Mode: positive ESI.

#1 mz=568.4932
76.0395   999 = C2H6NO2+
81.0700   155 = C6H9+
83.0856   140 = C6H11+
93.0699   63 = C7H9+
95.0855   214 = C7H11+
97.1011   164 = C7H13+
107.0856   55 = C8H11+
109.1014   117 = C8H13+
111.1171   100 = C8H15+
121.1012   177 = C9H13+
123.1168   68 = C9H15+
135.1168   120 = C10H15+
137.1320   71 = C10H17+
149.1325   78 = C11H17+
151.1481   46 = C11H19+
163.1476   40 = C12H19+
233.2263   185 = C17H29+
251.2370   152 = C17H31O+
280.2634   96 = C18H34NO+
298.2762   69
326.2689   992 = C19H36NO3+
344.2792   267 = C19H38NO4+
Assignment: Composition C34H66NO5+; not identified further. Likely class: Carboxylic acids and derivatives. (p = 1.00). Elutes at 11.4 min.

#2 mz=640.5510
81.0700   89 = C6H9+
83.0857   67 = C6H11+
84.0445   130 = C4H6NO+
93.0699   88 = C7H9+
95.0855   104 = C7H11+
97.1012   65 = C7H13+
98.0600   73 = C5H8NO+
109.1012   76 = C8H13+
110.0600   164 = C6H8NO+
112.0759   82 = C6H10NO+
114.0550   178 = C5H8NO2+
116.0705   84 = C5H10NO2+
146.0811   130 = C6H12NO3+
264.2678   90 = C18H34N+
292.2633   503 = C19H34NO+
310.2739   325 = C19H36NO2+
324.2896   999 = C20H38NO2+
342.3008   94 = C20H40NO3+
590.5139   179 = C37H68NO4+ loss of CH6O2
604.5300   343 = C38H70NO4+ loss of 2 H2O
608.5266   75 = C37H70NO5+ loss of CH4O
622.5407   346 = C38H72NO5+ loss of H2O
Assignment: C38H74NO6+; most likely C38H73NO6 as [M+H]+. No structure assigned. (p = 0.86). Elutes at 11.3 min.

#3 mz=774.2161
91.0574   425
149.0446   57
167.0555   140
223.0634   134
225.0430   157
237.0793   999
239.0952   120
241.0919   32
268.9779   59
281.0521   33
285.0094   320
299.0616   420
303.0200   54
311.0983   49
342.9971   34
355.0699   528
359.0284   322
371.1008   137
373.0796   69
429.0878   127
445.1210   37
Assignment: No confident match or formula. Elutes at 11.4 min.

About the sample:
Instrument: Q Exactive
Method: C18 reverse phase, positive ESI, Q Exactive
Run type: blank
Study: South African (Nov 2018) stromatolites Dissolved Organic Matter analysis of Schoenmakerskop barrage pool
